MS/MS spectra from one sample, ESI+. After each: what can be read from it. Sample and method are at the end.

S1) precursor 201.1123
[201.112,54] [C10H17O4+ precursor] [183.102,66] [C10H15O3+] [165.091,100] [C10H13O2+] [147.081,27] [C10H11O+] [137.096,27] [C9H13O+] [121.101,14] [119.086,21] [C9H11+] [109.101,19] [C8H13+] [93.070,22] [C7H9+] [79.054,20] [C6H7+]
What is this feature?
Ion formula C10H17O4+; adduct and structure open. Observed at 1.8 min.

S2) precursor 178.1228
[178.123,93] [C11H16NO+ precursor] [161.060,34] [160.076,37] [150.091,7] [C9H12NO+] [138.055,18] [133.065,20] [C9H9O+] [132.081,11] [C9H10N+] [120.044,100] [C7H6NO+] [119.049,31] [C8H7O+] [58.065,13] [C3H8N+]
Which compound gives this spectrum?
Ion formula C11H16NO+; adduct and structure open. Observed at 2.0 min.
Candidates for C11H16NO [M]+, with the chance of each: (2-formylphenyl)methyl-trimethylazanium, C[N+](C)(C)Cc1ccccc1C=O: 25%; trimethyl(phenacyl)azanium, C[N+](C)(C)CC(=O)c1ccccc1: 4%; (3-formylphenyl)methyl-trimethylazanium, C[N+](C)(C)Cc1cccc(C=O)c1: 3%; other: 68%

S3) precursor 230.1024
[212.091,32] [C10H14NO4+] [194.081,36] [C10H12NO3+] [184.097,32] [C9H14NO3+] [166.086,12] [C9H12NO2+] [141.091,100] [C8H13O2+] [130.086,12] [C6H12NO2+] [109.101,14] [C8H13+] [100.039,19] [C4H6NO2+] [85.065,11] [C5H9O+] [57.070,22] [C4H9+]
What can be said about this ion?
Likely formula C10H15NO5 ([M+H]+, ion C10H16NO5+). Observed at 2.0 min.

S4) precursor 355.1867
[355.186,53] [C17H27N2O6+ precursor] [328.195,11] [327.191,100] [C16H27N2O5+] [295.165,6] [C15H23N2O4+] [266.156,5] [265.155,56] [C14H21N2O3+] [237.160,7] [C13H21N2O2+] [179.155,5] [C11H19N2+] [126.091,8] [C7H12NO+] [84.081,16] [C5H10N+]
What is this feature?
Ion formula C17H27N2O6+; adduct and structure open. Observed at 2.0 min.

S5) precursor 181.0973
[181.097,100] [C9H13N2O2+ precursor] [163.087,20] [C9H11N2O+] [136.099,2] [135.092,19] [C8H11N2+] [135.081,3] [121.065,3] [C8H9O+] [120.044,3] [C7H6NO+] [111.968,2] [109.076,1] [C6H9N2+] [93.070,2] [C7H9+]
Best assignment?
Ion formula C9H13N2O2+; adduct and structure open. Observed at 2.0 min.

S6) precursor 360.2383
[360.238,94] [C18H34NO6+ precursor] [216.123,33] [C10H18NO4+] [176.092,6] [C7H14NO4+] [159.065,6] [C7H11O4+] [123.117,29] [C9H15+] [116.107,100] [C6H14NO+] [84.081,7] [C5H10N+] [81.070,8] [C6H9+] [76.076,9] [C3H10NO+] [73.029,7] [C3H5O2+]
Which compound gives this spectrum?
Likely formula C18H33NO6 ([M+H]+, ion C18H34NO6+). Observed at 2.1 min.

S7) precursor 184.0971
[184.097,100] [C9H14NO3+ precursor] [167.070,35] [C9H11O3+] [166.086,12] [C9H12NO2+] [139.075,65] [C8H11O2+] [125.060,28] [C7H9O2+] [123.081,10] [C8H11O+] [121.101,12] [93.070,10] [C7H9+] [84.960,17] [81.070,13] [C6H9+]
Which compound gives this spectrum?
Ion formula C9H14NO3+; adduct and structure open. Observed at 2.1 min.

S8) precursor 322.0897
[322.090,48] [C13H17NNaO7+ precursor] [281.033,22] [274.999,6] [272.079,6] [271.049,23] [253.038,15] [225.044,39] [207.033,29] [202.048,61] [C9H9NNaO3+] [143.032,100] [C4H8NaO4+]
What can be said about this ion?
Likely formula C13H17NO7 ([M+Na]+, ion C13H17NNaO7+). Observed at 2.1 min.
Candidates for C13H17NO7 [M+Na]+, with the chance of each: O=CC(Nc1ccc(C(=O)O)cc1)C(O)C(O)C(O)CO (in silico): 7%; N-(4-carboxyphenyl)hexopyranosylamine, O=C(O)c1ccc(NC2OC(CO)C(O)C(O)C2O)cc1: 3%; other: 90%

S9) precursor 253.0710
[235.060,62] [C12H11O5+] [218.081,16] [218.053,9] [217.050,100] [C12H9O4+] [212.128,10] [193.050,98] [C10H9O4+] [189.055,34] [C11H9O3+] [123.044,10] [C7H7O2+] [95.086,9] [85.028,8] [C4H5O2+]
Which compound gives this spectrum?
Likely formula C12H12O6 ([M+H]+, ion C12H13O6+). Observed at 2.2 min.
Candidates for C12H12O6 [M+H]+, with the chance of each: CC1(O)CC(=O)c2c(CC(=O)O)cc(O)cc2O1 (in silico): 12%; other: 88%

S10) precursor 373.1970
[373.197,100] [C17H29N2O7+ precursor] [355.186,24] [C17H27N2O6+] [345.202,78] [C16H29N2O6+] [327.191,86] [C16H27N2O5+] [265.155,24] [C14H21N2O3+] [246.134,89] [C11H20NO5+] [228.123,40] [C11H18NO4+] [225.160,17] [C12H21N2O2+] [210.113,16] [C11H16NO3+] [84.081,21] [C5H10N+]
What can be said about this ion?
Ion formula C17H29N2O7+; adduct and structure open. Observed at 2.2 min.

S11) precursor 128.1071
[128.107,27] [C7H14NO+ precursor] [87.100,5] [86.096,100] [C5H12N+] [83.086,4] [82.065,7] [C5H8N+] [69.070,14] [C5H9+] [60.045,4] [55.055,3]
Annotation?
Ion formula C7H14NO+; adduct and structure open. Observed at 2.2 min.
Candidates, with the chance of each: 3-Amino-5-methylhexanoic acid, CC(C)CC(N)CC(=O)O as [M+H-H2O]+: 24%; 4-butylazetidin-2-one, CCCCC1CC(=O)N1 as [M+H]+: 5%; 3-Amino-4-methylhexanoic acid, CCC(C)C(N)CC(=O)O as [M+H-H2O]+: 4%; 4-(2-methylpropyl)azetidin-2-one, CC(C)CC1CC(=O)N1 as [M+H]+: 3%; other: 64%

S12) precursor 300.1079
[264.087,18] [C13H14NO5+] [198.055,26] [C12H8NO2+] [180.066,10] [C9H10NO3+] [162.055,13] [C9H8NO2+] [138.055,89] [C7H8NO2+] [127.039,14] [C6H7O3+] [120.044,100] [C7H6NO+] [97.028,12] [C5H5O2+] [85.028,54] [C4H5O2+] [69.034,7] [C4H5O+]
Identity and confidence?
Likely formula C13H17NO7 ([M+H]+, ion C13H18NO7+). Observed at 2.2 min.
Candidates for C13H17NO7 [M+H]+, with the chance of each: O=C(O)c1ccccc1NC1OC(CO)C(O)C(O)C1O: 36%; anthraniloyl-O-glucose, Nc1ccccc1C(=O)OC1OC(CO)C(O)C(O)C1O: 5%; other: 59%

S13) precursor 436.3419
[395.178,8] [248.080,3] [218.077,13] [167.034,17] [C8H7O4+] [149.023,100] [C8H5O3+] [71.086,15] [C5H11+] [57.070,4] [C4H9+]
Annotation?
Likely formula C26H42O4 ([M+NH4]+, ion C26H46NO4+). Class: Benzene and substituted derivatives. Observed at 2.2 min.
Candidates for C26H42O4 [M+NH4]+, with the chance of each: Dinonyl phthalate, CCCCCCCCCOC(=O)c1ccccc1C(=O)OCCCCCCCCC: 11%; Octyl decyl phthalate, CCCCCCCCCCOC(=O)c1ccccc1C(=O)OCCCCCCCC: 5%; 1-O-heptyl 2-O-undecyl benzene-1,2-dicarboxylate, CCCCCCCCCCCOC(=O)c1ccccc1C(=O)OCCCCCCC: 4%; bis(2-ethylheptyl) benzene-1,2-dicarboxylate, CCCCCC(CC)COC(=O)c1ccccc1C(=O)OCC(CC)CCCCC: 3%; other: 77%

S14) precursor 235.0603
[235.060,12] [C12H11O5+ precursor] [218.053,6] [217.083,18] [217.050,100] [C12H9O4+] [193.050,20] [C10H9O4+] [191.070,4] [C11H11O3+] [189.090,7] [189.055,45] [C11H9O3+] [175.075,6] [161.096,3]
What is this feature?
Likely formula C12H10O5 ([M+H]+, ion C12H11O5+). Observed at 2.3 min.
Candidates for C12H10O5 [M+H]+, with the chance of each: Cc1cc(=O)c2c(CC(=O)O)cc(O)cc2o1: 12%; Anhydrobrazilic Acid, COc1ccc2c(=O)c(CC(=O)O)coc2c1: 8%; 6-acetyl-5,7-dihydroxy-2-methylchromen-4-one, CC(=O)c1c(O)cc2oc(C)cc(=O)c2c1O: 4%; other: 76%

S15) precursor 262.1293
[234.124,9] [217.086,5] [205.086,10] [203.111,5] [202.108,100] [C9H16NO4+] [184.097,11] [C9H14NO3+] [177.091,11] [142.086,7] [C7H12NO2+] [120.081,9] [C8H10N+] [116.071,11] [C5H10NO2+]
What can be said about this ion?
Likely formula C11H19NO6 ([M+H]+, ion C11H20NO6+). Observed at 2.3 min.
Candidates for C11H19NO6 [M+H]+, with the chance of each: CC(=O)OCC(C)(C)C(O)C(=O)NCCC(=O)O (in silico): 13%; CC(=O)OC(=O)CCNC(=O)C(O)C(C)(C)CO: 6%; other: 81%

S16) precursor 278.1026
[278.101,25] [C14H16NO5+ precursor] [260.092,100] [C14H14NO4+] [259.061,34] [243.065,30] [C14H11O4+] [242.081,49] [C14H12NO3+] [234.113,60] [C13H16NO3+] [232.097,27] [C13H14NO3+] [231.065,32] [C13H11O4+] [217.086,29] [C13H13O3+] [216.102,75] [C13H14NO2+]
Which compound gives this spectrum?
Ion formula C14H16NO5+; adduct and structure open. Observed at 2.3 min.

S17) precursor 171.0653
[171.066,37] [C8H11O4+ precursor] [153.055,17] [C8H9O3+] [148.977,38] [148.019,12] [130.967,12] [125.060,100] [C7H9O2+] [111.044,15] [C6H7O2+] [97.065,13] [C6H9O+] [89.071,34] [72.044,18]
What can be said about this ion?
Likely formula C8H10O4 ([M+H]+, ion C8H11O4+). Observed at 2.4 min.
Candidates for C8H10O4 [M+H]+, with the chance of each: Penicillic acid, C=C(C)C(=O)C(=CC(=O)O)OC: 15%; 5-hydroxy-4-methoxy-5-prop-1-en-2-ylfuran-2-one, C=C(C)C1(O)OC(=O)C=C1OC: 6%; other: 79%

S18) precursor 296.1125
[251.111,8] [250.108,100] [C13H16NO4+] [232.097,60] [C13H14NO3+] [204.102,16] [C12H14NO2+] [191.107,7] [C12H15O2+] [186.091,13] [C12H12NO+] [176.107,14] [C11H14NO+] [150.091,29] [C9H12NO+] [120.081,7] [C8H10N+] [81.070,7] [C6H9+]
Which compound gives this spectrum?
Likely formula C14H17NO6 ([M+H]+, ion C14H18NO6+). Observed at 2.4 min.

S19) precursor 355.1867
[355.186,39] [C17H27N2O6+ precursor] [328.195,11] [327.191,100] [C16H27N2O5+] [295.165,4] [C15H23N2O4+] [265.155,5] [C14H21N2O3+] [210.112,3] [179.154,5] [C11H19N2+] [96.081,4] [84.081,10] [C5H10N+]
Annotation?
Ion formula C17H27N2O6+; adduct and structure open. Observed at 2.4 min.

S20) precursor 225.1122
[208.060,17] [207.102,41] [C12H15O3+] [189.090,52] [184.097,37] [183.102,24] [C10H15O3+] [165.091,100] [C10H13O2+] [161.096,26] [C11H13O+] [147.081,35] [C10H11O+] [135.044,22] [C8H7O2+] [125.071,46]
What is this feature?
Ion formula C12H17O4+; adduct and structure open. Observed at 2.4 min.

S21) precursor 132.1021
[132.102,6] [C6H14NO2+ precursor] [122.019,6] [105.070,12] [91.054,3] [87.100,4] [86.096,100] [C5H12N+]
Identity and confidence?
Likely formula C6H13NO2 ([M+H]+, ion C6H14NO2+). Observed at 2.4 min.
Candidates for C6H13NO2 [M+H]+, with the chance of each: Leucine, CC(C)CC(N)C(=O)O: 15%; Isoleucine, CCC(C)C(N)C(=O)O: 4%; Norleucine, CCCCC(N)C(=O)O: 4%; other: 77%

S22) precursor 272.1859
[272.186,100] [C14H26NO4+ precursor] [200.146,4] [169.097,4] [140.144,8] [C9H18N+] [123.117,23] [C9H15+] [115.039,4] [C5H7O3+] [101.035,3] [84.081,5] [C5H10N+] [81.070,6] [C6H9+] [58.065,77] [C3H8N+]
What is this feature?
Likely formula C14H25NO4 ([M+H]+, ion C14H26NO4+). Observed at 2.4 min.
Candidates for C14H25NO4 [M+H]+, with the chance of each: COC(=O)CCC(=O)OC1CC(C)(C)NC(C)(C)C1: 25%; CC1(C)CC(OC(=O)CCCC(=O)O)CC(C)(C)N1: 23%; CC(CC(=O)OC1CC(C)(C)NC(C)(C)C1)C(=O)O: 4%; other: 48%

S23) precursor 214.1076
[214.107,24] [C10H16NO4+ precursor] [173.100,5] [172.097,100] [C8H14NO3+] [151.074,4] [149.940,4] [139.073,4] [86.096,12] [C5H12N+] [85.065,7] [C5H9O+] [85.028,4] [57.070,10] [C4H9+]
Best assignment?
Likely formula C10H15NO4 ([M+H]+, ion C10H16NO4+). Observed at 2.4 min.

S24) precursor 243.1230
[225.112,88] [C12H17O4+] [207.102,100] [C12H15O3+] [189.091,95] [C12H13O2+] [183.102,14] [C10H15O3+] [179.107,14] [C11H15O2+] [165.091,82] [C10H13O2+] [161.096,29] [C11H13O+] [147.081,39] [C10H11O+] [102.091,21] [87.044,10] [C4H7O2+]
What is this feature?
Likely formula C12H18O5 ([M+H]+, ion C12H19O5+). Observed at 2.4 min.

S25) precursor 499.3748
[499.375,100] [C27H51N2O6+ precursor] [302.196,9] [C15H28NO5+] [198.185,5] [C12H24NO+] [184.170,10] [C11H22NO+] [142.123,5] [C8H16NO+] [128.107,4] [C7H14NO+] [123.117,16] [C9H15+] [116.107,96] [C6H14NO+] [102.091,64] [C5H12NO+] [84.081,8] [C5H10N+]
What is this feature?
Likely formula C27H50N2O6 ([M+H]+, ion C27H51N2O6+). Observed at 2.5 min.

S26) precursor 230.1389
[212.128,10] [C11H18NO3+] [188.128,12] [C9H18NO3+] [171.121,5] [170.118,100] [C9H16NO2+] [153.091,7] [C9H13O2+] [152.107,30] [C9H14NO+] [114.055,7] [C5H8NO2+] [109.101,9] [C8H13+] [88.076,21] [C4H10NO+] [86.060,4] [C4H8NO+]
Best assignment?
Ion formula C11H20NO4+; adduct and structure open. Observed at 2.5 min.

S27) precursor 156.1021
[156.102,82] [C8H14NO2+ precursor] [128.107,100] [C7H14NO+] [111.081,11] [C7H11O+] [109.101,10] [97.065,11] [C6H9O+] [86.096,91] [C5H12N+] [83.086,17] [C6H11+] [69.070,14] [C5H9+] [67.054,8] [C5H7+] [58.065,19]
Annotation?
Formula C8H13NO2, ion [M+H]+. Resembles Bemegride (CCC1(C)CC(=O)NC(=O)C1) but not peak for peak; possibly an isomer. Observed at 2.5 min.

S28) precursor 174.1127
[132.102,37] [C6H14NO2+] [128.107,36] [C7H14NO+] [87.100,4] [86.096,100] [C5H12N+]
What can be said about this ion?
N-acetyl-l-leucine, C8H15NO3, [M+H]+, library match (level 2). SMILES CC(C)CC(NC(C)=O)C(=O)O The isomer N-Acetyl-D-allo-isoleucine (CCC(C)C(N=C(C)O)C(=O)O) fits about as well. Observed at 2.5 min.

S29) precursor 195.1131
[195.113,100] [C10H15N2O2+ precursor] [178.106,3] [178.086,8] [C10H12NO2+] [177.102,51] [C10H13N2O+] [177.055,3] [165.088,3] [150.111,4] [149.107,73] [C9H13N2+] [123.092,16] [C7H11N2+] [113.964,4]
What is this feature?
Ion formula C10H15N2O2+; adduct and structure open. Observed at 2.5 min.

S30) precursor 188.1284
[188.129,8] [C9H18NO3+ precursor] [161.096,9] [146.118,100] [C7H16NO2+] [128.107,99] [C7H14NO+] [125.096,7] [123.081,7] [86.096,67] [C5H12N+] [72.044,29] [C3H6NO+] [69.070,13] [C5H9+] [60.045,11] [C2H6NO+]
Annotation?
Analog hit: N-(5-acetamidopentyl)acetamide | CC(=O)NCCCCCNC(C)=O | [M+H]+ | delta +0.9840 | +O -HN. Likely C9H17NO3, observed as [M+H]+. The scaffold is a hypothesis. Observed at 2.6 min.

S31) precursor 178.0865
[178.086,100] [C10H12NO2+ precursor] [161.060,11] [C10H9O2+] [160.076,38] [C10H10NO+] [150.091,6] [C9H12NO+] [149.107,4] [136.076,6] [C8H10NO+] [133.065,6] [C9H9O+] [120.045,6] [C7H6NO+] [119.049,15] [C8H7O+] [58.065,6] [C3H8N+]
Best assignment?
Ion formula C10H12NO2+; adduct and structure open. Observed at 2.6 min.
Candidates for C10H11NO2 [M+H]+, with the chance of each: 5-Hydroxytryptophol, OCCc1c[nH]c2ccc(O)cc12: 11%; 2-(1H-indol-3-yl)ethane-1,1-diol, OC(O)Cc1c[nH]c2ccccc12: 4%; other: 85%

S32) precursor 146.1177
[146.118,24] [C7H16NO2+ precursor] [128.107,52] [C7H14NO+] [118.065,56] [104.107,54] [C5H14NO+] [100.076,17] [C5H10NO+] [91.054,24] [86.096,100] [C5H12N+] [72.044,35] [C3H6NO+] [69.070,34] [C5H9+] [60.045,16] [C2H6NO+]
What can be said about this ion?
Ion formula C7H16NO2+; adduct and structure open. May be an in-source fragment. Observed at 2.6 min.

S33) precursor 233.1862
[216.066,5] [205.086,6] [188.128,100] [C9H18NO3+] [188.071,5] [177.091,5] [146.118,96] [C7H16NO2+] [144.045,5] [128.107,100] [C7H14NO+] [86.096,26] [C5H12N+] [72.044,11] [C3H6NO+]
Which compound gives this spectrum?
Ion formula C11H25N2O3+; adduct and structure open. Observed at 2.6 min.
Candidates for C11H21NO3 [M+NH4]+, with the chance of each: 7-(butanoylamino)heptanoic acid, CCCC(=O)NCCCCCCC(=O)O: 18%; other: 82%

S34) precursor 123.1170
[123.117,31] [C9H15+ precursor] [96.044,4] [95.086,7] [C7H11+] [95.049,26] [82.073,4] [81.070,100] [C6H9+] [80.050,6] [79.054,6] [C6H7+] [67.054,35] [C5H7+]
What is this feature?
Ion formula C9H15+; adduct and structure open. Observed at 2.6 min.

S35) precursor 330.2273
[330.227,63] [C17H32NO5+ precursor] [205.061,8] [142.123,4] [C8H16NO+] [123.117,28] [C9H15+] [116.107,100] [C6H14NO+] [115.039,5] [C5H7O3+] [86.096,4] [84.081,4] [C5H10N+] [81.070,7] [C6H9+] [76.076,10] [C3H10NO+]
Identity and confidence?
Likely formula C17H31NO5 ([M+H]+, ion C17H32NO5+). Observed at 2.6 min.
Candidates for C17H31NO5 [M+H]+, with the chance of each: COCCN1C(C)(C)CC(OC(=O)CCCC(=O)O)CC1(C)C (in silico): 9%; COCCN1C(C)(C)CC(OC(=O)CCC(=O)OC)CC1(C)C (in silico): 6%; other: 85%

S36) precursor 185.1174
[185.117,96] [C10H17O3+ precursor] [167.107,65] [C10H15O2+] [149.096,21] [C10H13O+] [125.060,17] [C7H9O2+] [123.117,36] [C9H15+] [121.101,93] [102.091,17] [93.070,19] [C7H9+] [81.070,100] [C6H9+] [67.054,27] [C5H7+]
What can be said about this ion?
Likely formula C10H16O3 ([M+H]+, ion C10H17O3+). Observed at 2.6 min.

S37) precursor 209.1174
[209.117,87] [C12H17O3+ precursor] [191.106,53] [C12H15O2+] [163.112,36] [C11H15O+] [149.096,81] [C10H13O+] [145.101,38] [C11H13+] [131.086,100] [C10H11+] [121.065,33] [C8H9O+] [108.044,46] [107.086,32] [C8H11+] [101.060,34] [C5H9O2+]
Which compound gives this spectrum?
Precursor ion composition C12H17O3+; no structure assigned. Observed at 2.7 min.

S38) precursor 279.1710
[279.170,10] [C15H23N2O3+ precursor] [261.076,7] [239.125,12] [149.023,9] [C8H5O3+] [120.081,100] [C8H10N+] [109.101,5] [C8H13+] [95.086,10] [C7H11+] [86.096,8] [C5H12N+] [81.070,10] [C6H9+] [67.054,7] [C5H7+]
Identity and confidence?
Likely formula C15H22N2O3 ([M+H]+, ion C15H23N2O3+). Observed at 2.7 min.

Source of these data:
Source: Alternaria
Acquired on: Q Exactive
Preparation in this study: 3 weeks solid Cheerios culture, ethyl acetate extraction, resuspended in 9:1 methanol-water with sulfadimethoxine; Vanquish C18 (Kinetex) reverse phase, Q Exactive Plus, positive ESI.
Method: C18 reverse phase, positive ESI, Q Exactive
Extract: ethyl acetate
Time: 3 weeks
Material: fungal culture extract
Data set: Chemical and Genetic Fungal Diversity
Repository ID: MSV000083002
